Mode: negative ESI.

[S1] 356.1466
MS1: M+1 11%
>30%: 127.0514 [C5H7N2O2-], 210.0773 [C10H12NO4- (loss of C5H10N2O3)]
10-30%: 109.0170 [C5H3NO2-•], 166.0874 [C9H12NO2- (loss of C6H10N2O5)]
<10%: 96.0091 [C4H2NO2-], 130.0875 [C6H12NO2-], 204.0668 [C11H10NO3- (loss of C4H12N2O4)], 225.0515 [C9H9N2O5- (loss of C6H13NO2)]
Interpretation: C15H22N3O7-; most likely C15H23N3O7 as [M-H]-. No structure assigned. RT = 3.5 min CE 30.
Ranked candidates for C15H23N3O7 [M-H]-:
  CCC(C)C(NC(=O)C(CC(=O)O)NC(=O)C1CCC(=O)N1)C(=O)O (in silico) 0.14
  CC(C)CC(NC(=O)C(CC(=O)O)NC(=O)C1CCC(=O)N1)C(=O)O (in silico) 0.05
  none of these 0.81

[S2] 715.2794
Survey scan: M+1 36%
>30%: 167.0463 [C7H7N2O3-], 241.1195 [C11H17N2O4-], 313.1155 [C12H17N4O6-], 653.2419 [C27H37N6O13- (loss of C2H6O2)]
10-30%: 295.1043, 339.1221, 357.1411, 671.2510 [C27H39N6O14- (loss of C2H4O)], 697.2675 [C29H41N6O14- (loss of H2O)], 715.2811 [precursor]
Interpretation: C29H43N6O15-; most likely C29H44N6O15 as [M-H]-. No structure assigned. RT = 3.5 min CE 30.

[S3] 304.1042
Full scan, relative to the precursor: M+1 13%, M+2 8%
>30%: 96.9602, 180.1032 [C10H14NO2- (loss of C2H4O6)], 198.1138 [C10H16NO3- (loss of C2H2O5)], 224.0929 [C11H14NO4- (loss of CH4O4)]
10-30%: 111.0088 [C5H3O3- (loss of C7H15NO5)], 156.1035 [C8H14NO2- (loss of C4H4O6)], 225.1140
<10%: 61.9885, 130.0877 [C6H12NO2- (loss of C6H6O6)], 200.0937 [C9H14NO4- (loss of C3H4O4)]
Interpretation: C12H18NO8-; most likely C12H19NO8 as [M-H]-. No structure assigned. Likely class: Carboxylic acids and derivatives. RT = 3.5 min CE 30.
Ranked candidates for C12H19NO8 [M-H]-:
  CC(C)CC(NC(=O)C(O)(CC(=O)O)CC(=O)O)C(=O)O (in silico) 0.07
  CCC(C)C(NC(=O)C(O)(CC(=O)O)CC(=O)O)C(=O)O (in silico) 0.05
  CC(C)CC(NC(=O)CC(O)(CC(=O)O)C(=O)O)C(=O)O (in silico) 0.03
  none of these 0.85

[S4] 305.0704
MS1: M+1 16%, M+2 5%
>30%: 96.9602 [HO4S-], 225.1137 [C12H17O4- (loss of SO3)], 305.0703 [precursor]
<10%: 59.0138 [C2H3O2-], 181.1067
Interpretation: C12H17O7S-; most likely C12H18O7S as [M-H]-. No structure assigned. RT = 3.5 min CE 30.
Ranked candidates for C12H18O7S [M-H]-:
  Sulfo jasmonate, O=C(O)CC1CCC(=O)C1CC=CCCOS(=O)(=O)O 0.30
  CC(C=CCC1C(=O)CCC1CC(=O)O)OS(=O)(=O)O 0.07
  none of these 0.63

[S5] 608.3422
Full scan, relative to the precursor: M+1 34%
>30%: 608.3414 [precursor]
10-30%: 213.1246 [C10H17N2O3-], 480.2828 [C23H38N5O6- (loss of C5H8N2O2)]
<10%: 116.0718 [C5H10NO2-], 226.1559 [C11H20N3O2-], 241.1311 [C10H17N4O3-], 270.1462 [C12H20N3O4-], 337.1862 [C15H29O8-], 354.2154 [C16H28N5O4-], 436.2929
Interpretation: C28H46N7O8-; most likely C28H47N7O8 as [M-H]-. No structure assigned. Likely class: Polypeptides. RT = 3.5 min CE 30.

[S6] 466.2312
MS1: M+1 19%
>30%: 466.2309 [precursor]
10-30%: 127.0514 [C5H7N2O2-], 185.0933 [C8H13N2O3-]
<10%: 88.0404 [C3H6NO2-], 153.0672 [C7H9N2O2-], 223.1088 [C11H15N2O3-], 240.1357 [C11H18N3O3-], 242.1148 [C10H16N3O4-], 298.1409 [C13H20N3O5- (loss of C8H12N2O2)], 377.1830 [C18H25N4O5- (loss of C3H7NO2)]
Interpretation: Composition C21H32N5O7-; not identified further. Likely class: Polypeptides. RT = 3.5 min CE 30.

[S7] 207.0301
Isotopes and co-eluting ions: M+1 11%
>30%: 119.0503 [C8H7O- (loss of C2O4)], 163.0402 [C9H7O3- (loss of CO2)]
<10%: 73.0295, 161.0459
Interpretation: C10H7O5-; most likely C10H8O5 as [M-H]-. No structure assigned. RT = 3.5 min CE 30.
Ranked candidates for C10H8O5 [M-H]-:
  5-[(E)-2-carboxyethenyl]-2-hydroxybenzoic acid, O=C(O)C=Cc1ccc(O)c(C(=O)O)c1 0.04
  4-(2-carboxyethenyl)-2-hydroxybenzoic acid, O=C(O)C=Cc1ccc(C(=O)O)c(O)c1 0.03
  2-(4-hydroxy-3-oxo-1H-2-benzofuran-1-yl)acetic acid, O=C(O)CC1OC(=O)c2c(O)cccc21 0.03
  none of these 0.90

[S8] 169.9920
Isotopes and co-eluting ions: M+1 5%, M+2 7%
>30%: 126.0020 [C5H4NOS- (loss of CO2)]
<10%: 56.9804 [C2HS- (loss of C4H3NO3)], 57.9757 [CNS- (loss of C5H4O3)]
Interpretation: C6H4NO3S-; most likely C6H5NO3S as [M-H]-. No structure assigned. RT = 3.5 min CE 30.
Ranked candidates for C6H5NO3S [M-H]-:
  2-acetyl-1,3-thiazole-4-carboxylic acid, CC(=O)c1nc(C(=O)O)cs1 0.23
  5-acetyl-1,3-thiazole-2-carboxylic acid, CC(=O)c1cnc(C(=O)O)s1 0.04
  2-acetyl-1,3-thiazole-5-carboxylic acid, CC(=O)c1ncc(C(=O)O)s1 0.03
  none of these 0.70

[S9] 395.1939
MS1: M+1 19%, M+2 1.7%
>30%: 227.1402 [C11H19N2O3- (loss of C7H8N2O3)], 395.1936 [precursor]
10-30%: 130.0874 [C6H12NO2-], 167.0464 [C7H7N2O3-], 197.1297 [C10H17N2O2- (loss of C8H10N2O4)], 264.0991 [C12H14N3O4- (loss of C6H13NO2)]
<10%: 127.0514 [C5H7N2O2-], 153.0671 [C7H9N2O2-], 183.1505 [C10H19N2O-], 254.1513 [C12H20N3O3- (loss of C6H7NO3)]
Interpretation: Composition C18H27N4O6-; not identified further. Likely class: Polypeptides. RT = 3.5 min CE 30.

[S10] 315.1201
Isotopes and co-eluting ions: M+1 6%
>30%: 128.0354 [C5H6NO3- (loss of C8H13NO4)], 146.0461 [C5H8NO4- (loss of C8H11NO3)], 168.0667 [C8H10NO3- (loss of C5H9NO4)], 271.1301 [C12H19N2O5- (loss of CO2)], 315.1210 [precursor]
10-30%: 87.0086 [C3H3O3-], 102.0560 [C4H8NO2-], 142.0875 [C7H12NO2- (loss of C6H7NO5)], 186.0771 [C8H12NO4- (loss of C5H7NO3)], 227.1400 [C11H19N2O3- (loss of C2O4)]
Interpretation: Composition C13H19N2O7-; not identified further. Likely class: Carboxylic acids and derivatives. RT = 3.5 min CE 30.

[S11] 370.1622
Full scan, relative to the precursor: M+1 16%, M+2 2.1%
>30%: 128.0353 [C5H6NO3-]
10-30%: 130.0874 [C6H12NO2-], 238.0835 [C10H12N3O4- (loss of C6H12O3)], 239.0674 [C10H11N2O5- (loss of C6H13NO2)], 308.1616 [C15H22N3O4- (loss of CH2O3)]
<10%: 180.1031 [C10H14NO2- (loss of C6H10N2O5)], 241.1195 [C11H17N2O4- (loss of C5H7NO3)], 352.1513 [C16H22N3O6- (loss of H2O)]
Interpretation: C16H24N3O7-; most likely C16H25N3O7 as [M-H]-. No structure assigned. RT = 3.5 min CE 30.

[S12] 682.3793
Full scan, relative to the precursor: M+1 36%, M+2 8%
>30%: 436.2568 [C21H34N5O5-], 567.3517 [C27H47N6O7- (loss of C4H5NO3)], 682.3789 [precursor]
10-30%: 228.0992 [C9H14N3O4-], 323.1728 [C15H23N4O4-], 507.2943 [C24H39N6O6- (loss of C7H13NO4)], 549.3412 [C27H45N6O6- (loss of C4H7NO4)], 664.3687 [C31H50N7O9- (loss of H2O)]
<10%: 114.0198 [C4H4NO3-], 258.1462 [C11H20N3O4-]
Interpretation: C31H52N7O10-; most likely C31H53N7O10 as [M-H]-. No structure assigned. Likely class: Carboxylic acids and derivatives. RT = 3.5 min CE 30.

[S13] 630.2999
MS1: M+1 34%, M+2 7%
>30%: 128.0354 [C5H6NO3-]
10-30%: 241.1196 [C11H17N2O4-], 612.2894 [C27H42N5O11- (loss of H2O)], 630.2999 [precursor]
<10%: 146.0460 [C5H8NO4-], 239.0677 [C10H11N2O5-], 352.1517 [C16H22N3O6-], 370.1621 [C16H24N3O7-]
Interpretation: C27H44N5O12-; most likely C27H45N5O12 as [M-H]-. No structure assigned. RT = 3.5 min CE 30.

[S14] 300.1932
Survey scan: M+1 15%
>30%: 130.0874 [C6H12NO2- (loss of C8H14N2O2)], 256.2033 [C13H26N3O2- (loss of CO2)], 300.1939 [precursor]
10-30%: 114.0562 [C5H8NO2- (loss of C9H18N2O2)], 143.1191 [C7H15N2O- (loss of C7H11NO3)], 169.0983 [C8H13N2O2- (loss of C6H13NO2)], 171.0778 [C7H11N2O3- (loss of C7H15NO)], 199.1817 [C11H23N2O- (loss of C3H3NO3)]
<10%: 127.0514 [C5H7N2O2- (loss of C9H19NO2)], 130.0667 [C9H8N- (loss of C5H18N2O4)]
Interpretation: Composition C14H26N3O4-; not identified further. RT = 3.5 min CE 30.

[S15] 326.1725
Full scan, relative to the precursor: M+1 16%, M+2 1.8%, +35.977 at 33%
>30%: 116.0718 [C5H10NO2-], 209.0934 [C10H13N2O3- (loss of C5H11NO2)], 282.1826 [C14H24N3O3- (loss of CO2)], 326.1723 [precursor]
<10%: 165.1031 [C9H13N2O- (loss of C6H11NO4)], 166.0875 [C9H12NO2- (loss of C6H12N2O3)], 183.1142 [C9H15N2O2- (loss of C6H9NO3)]
Interpretation: Composition C15H24N3O5-; not identified further. RT = 3.5 min CE 30.

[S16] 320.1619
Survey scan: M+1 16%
>30%: 164.0719 [C9H10NO2- (loss of C7H12N2O2)], 172.1094 [C7H14N3O2- (loss of C9H8O2)], 320.1620 [precursor]
10-30%: 147.0451 [C9H7O2- (loss of C7H15N3O2)], 155.0826 [C7H11N2O2- (loss of C9H11NO2)], 219.1506 [C13H19N2O- (loss of C3H3NO3)], 276.1718 [C15H22N3O2- (loss of CO2)]
<10%: 115.0876 [C5H11N2O-], 154.0984 [C7H12N3O- (loss of C9H10O3)], 158.0829 [C7H12NO3- (loss of C9H10N2O)]
Interpretation: C16H22N3O4-; most likely C16H23N3O4 as [M-H]-. No structure assigned. RT = 3.5 min CE 30.

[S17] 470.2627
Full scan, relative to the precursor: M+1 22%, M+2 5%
>30%: 110.0248 [C5H4NO2-], 256.1671 [C12H22N3O3-], 300.1566 [C13H22N3O5- (loss of C8H14N2O2)], 470.2628 [precursor]
10-30%: 130.0875 [C6H12NO2-], 169.0984 [C8H13N2O2-]
<10%: 128.0352 [C5H6NO3-], 187.1096 [C8H15N2O3-], 200.1402 [C9H18N3O2-], 228.1357 [C10H18N3O3-]
Interpretation: Composition C21H36N5O7-; not identified further. Likely class: Carboxylic acids and derivatives. RT = 3.5 min CE 30.

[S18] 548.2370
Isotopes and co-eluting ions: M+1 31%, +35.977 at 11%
>30%: 240.1356 [C11H18N3O3-], 518.2262 [C24H32N5O8- (loss of CH2O)], 548.2364 [precursor]
10-30%: 530.2258 [C25H32N5O8- (loss of H2O)]
<10%: 222.1248 [C11H16N3O2-], 223.1091 [C11H15N2O3-], 237.0880 [C11H13N2O4-], 297.1573 [C13H21N4O4-], 306.1100 [C14H16N3O5-], 474.2373
Interpretation: C25H34N5O9-; most likely C25H35N5O9 as [M-H]-. No structure assigned. Likely class: Polypeptides. RT = 3.5 min CE 30.

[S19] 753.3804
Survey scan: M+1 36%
>30%: 227.1403 [C11H19N2O3-], 324.1566 [C15H22N3O5-], 438.2362 [C20H32N5O6-], 631.3104 [C30H43N6O9- (loss of C3H10N2O3)], 649.3209 [C30H45N6O10- (loss of C3H8N2O2)], 753.3795 [precursor]
10-30%: 103.0513 [C3H7N2O2-], 403.1622, 428.2150, 525.2318 [C22H33N6O9-]
Interpretation: C33H53N8O12-; most likely C33H54N8O12 as [M-H]-. No structure assigned. RT = 3.5 min CE 30.

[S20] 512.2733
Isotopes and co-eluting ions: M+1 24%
>30%: 227.1404 [C11H19N2O3-], 477.2360 [C23H33N4O7- (loss of H2O + NH3)]
10-30%: 397.2462 [C19H33N4O5- (loss of C4H5NO3)], 494.2627 [C23H36N5O7- (loss of H2O)]
<10%: 181.1349 [C10H17N2O-], 512.2747 [precursor]
Interpretation: C23H38N5O8-; most likely C23H39N5O8 as [M-H]-. No structure assigned. Likely class: Polypeptides. RT = 3.5 min CE 30.

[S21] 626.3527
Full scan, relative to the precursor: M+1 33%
>30%: 626.3527 [precursor]
10-30%: 187.0726 [C7H11N2O4-], 285.1934 [C13H25N4O3-]
<10%: 128.0354 [C5H6NO3-], 130.0511 [C5H8NO3-], 186.1250 [C8H16N3O2-], 267.1819, 342.2148 [C15H28N5O4-], 357.1787 [C15H25N4O6-], 582.3668
Interpretation: C28H48N7O9-; most likely C28H49N7O9 as [M-H]-. No structure assigned. RT = 3.5 min CE 30.

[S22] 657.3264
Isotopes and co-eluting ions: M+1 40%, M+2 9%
>30%: 128.0355 [C5H6NO3-], 657.3265 [precursor]
10-30%: 114.0562 [C5H8NO2-], 199.1070 [C7H13N5O2-•], 243.1004 [C11H11N6O-], 329.1501 [C18H21N2O4-], 413.2197 [C22H29N4O4-], 443.2303 [C23H31N4O5-], 528.2834 [C27H38N5O6- (loss of C5H7NO3)], 613.3374 [C31H45N6O7- (loss of CO2)]
Interpretation: Composition C32H45N6O9-; not identified further. Likely class: Carboxylic acids and derivatives. RT = 3.5 min CE 30.

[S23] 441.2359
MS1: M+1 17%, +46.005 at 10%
>30%: 127.0514 [C5H7N2O2-], 397.2081 [C18H29N4O6- (loss of C2H4O)]
10-30%: 74.0248 [C2H4NO2-], 128.0355 [C5H6NO3-], 353.2196 [C17H29N4O4- (loss of C3H4O3)], 441.2397 [precursor]
<10%: 227.1405 [C11H19N2O3-], 240.1364, 241.1201 [C11H17N2O4-], 278.1876 [C15H24N3O2- (loss of C5H9NO5)]
Interpretation: C20H33N4O7-; most likely C20H34N4O7 as [M-H]-. No structure assigned. Likely class: Polypeptides. RT = 3.5 min CE 30.

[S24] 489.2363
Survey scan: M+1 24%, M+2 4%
>30%: 261.1246 [C14H17N2O3-], 489.2357 [precursor]
10-30%: 116.0718 [C5H10NO2-], 128.0354 [C5H6NO3-], 227.1038 [C10H15N2O4-]
<10%: 113.0722 [C5H9N2O-], 164.0719 [C9H10NO2-], 214.0874 [C13H12NO2-], 217.1349 [C13H17N2O-], 471.2255 [C24H31N4O6- (loss of H2O)]
Interpretation: C24H33N4O7-; most likely C24H34N4O7 as [M-H]-. No structure assigned. RT = 3.5 min CE 30.
Ranked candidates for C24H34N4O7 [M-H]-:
  CC(C)C(N)C(=O)NC(CCC(=O)O)C(=O)N1CCCC1C(=O)NC(Cc1ccccc1)C(=O)O (in silico) 0.21
  none of these 0.79

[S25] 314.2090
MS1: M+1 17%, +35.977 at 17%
>30%: 130.0874 [C6H12NO2- (loss of C9H16N2O2)], 270.2189 [C14H28N3O2- (loss of CO2)], 314.2088 [precursor]
10-30%: 183.1141 [C9H15N2O2- (loss of C6H13NO2)]
<10%: 128.0354 [C5H6NO3- (loss of C10H22N2O)], 157.1350 [C8H17N2O- (loss of C7H11NO3)], 199.1820 [C11H23N2O- (loss of C4H5NO3)]
Interpretation: Composition C15H28N3O4-; not identified further. RT = 3.5 min CE 30.

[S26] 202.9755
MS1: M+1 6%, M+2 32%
>30%: 158.9857 [C6H4ClO3- (loss of CO2)], 184.9649, 202.9755 [precursor]
<10%: 95.0140 [C5H3O2- (loss of C2HClO3)], 123.0088, 130.0874
Interpretation: C7H4ClO5-; most likely C7H5ClO5 as [M-H]-. No structure assigned. Likely class: Benzene and substituted derivatives. RT = 3.5 min CE 30.

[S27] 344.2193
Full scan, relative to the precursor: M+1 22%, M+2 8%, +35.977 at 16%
>30%: 130.0874 [C6H12NO2-], 256.2030 [C13H26N3O2- (loss of C3H4O3)], 300.1933 [C14H26N3O4- (loss of C2H4O)]
10-30%: 169.0985 [C8H13N2O2- (loss of C8H17NO3)]
<10%: 143.1195 [C7H15N2O-], 300.1570 [C13H22N3O5- (loss of C3H8)], 344.2178 [precursor]
Interpretation: C16H30N3O5-; most likely C16H31N3O5 as [M-H]-. No structure assigned. RT = 3.6 min CE 30.

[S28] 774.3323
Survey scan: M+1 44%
>30%: 240.1355 [C11H18N3O3-], 485.1682 [C23H25N4O8-], 515.1790 [C24H27N4O9-], 756.3220 [C35H46N7O12- (loss of H2O)], 774.3323 [precursor]
10-30%: 171.0778 [C7H11N2O3-], 222.1250 [C11H16N3O2-], 435.1889 [C20H27N4O7-], 441.1783 [C22H25N4O6-], 533.1891 [C24H29N4O10-]
Interpretation: C35H48N7O13-; most likely C35H49N7O13 as [M-H]-. No structure assigned. Likely class: Polypeptides. RT = 3.6 min CE 30.

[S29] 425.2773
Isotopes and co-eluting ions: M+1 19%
>30%: 213.1245 [C10H17N2O3-], 425.2769 [precursor]
10-30%: 169.1348 [C9H17N2O-], 211.1454 [C11H19N2O2-]
<10%: 114.0561 [C5H8NO2-], 116.0718 [C5H10NO2-], 381.2867 [C20H37N4O3- (loss of CO2)]
Interpretation: C21H37N4O5-; most likely C21H38N4O5 as [M-H]-. No structure assigned. Likely class: Polypeptides. RT = 3.6 min CE 30.
Ranked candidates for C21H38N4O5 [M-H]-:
  CC(C)CC(NC(=O)C(N)C(C)C)C(=O)N1CCCC1C(=O)NC(C(=O)O)C(C)C 0.10
  CCC(C)C(NC(=O)C(N)C(C)C)C(=O)N1CCCC1C(=O)NC(C(=O)O)C(C)C (in silico) 0.09
  none of these 0.81

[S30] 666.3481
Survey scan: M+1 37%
>30%: 227.1402 [C11H19N2O3-], 324.1566 [C15H22N3O5-], 341.1830 [C15H25N4O5-], 666.3472 [precursor]
10-30%: 96.0091 [C4H2NO2-], 113.0357 [C4H5N2O2-], 323.1729 [C15H23N4O4-], 438.2023, 438.2338 [C19H36NO10-], 649.3209 [C30H45N6O10- (loss of NH3)]
Interpretation: C30H48N7O10-; most likely C30H49N7O10 as [M-H]-. No structure assigned. RT = 3.6 min CE 30.

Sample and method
Sample origin: Lacticaseibacillus casei
MS platform: Thermo Orbitrap Exploris 120
Material: bacterial cells
Time: 2 hours
Dose: 1.5 mM
Genotype: wild type
Medium: MRS
Treatment: hydrogen peroxide oxidative stress
Method: negative ion mode, reversed phase
Title: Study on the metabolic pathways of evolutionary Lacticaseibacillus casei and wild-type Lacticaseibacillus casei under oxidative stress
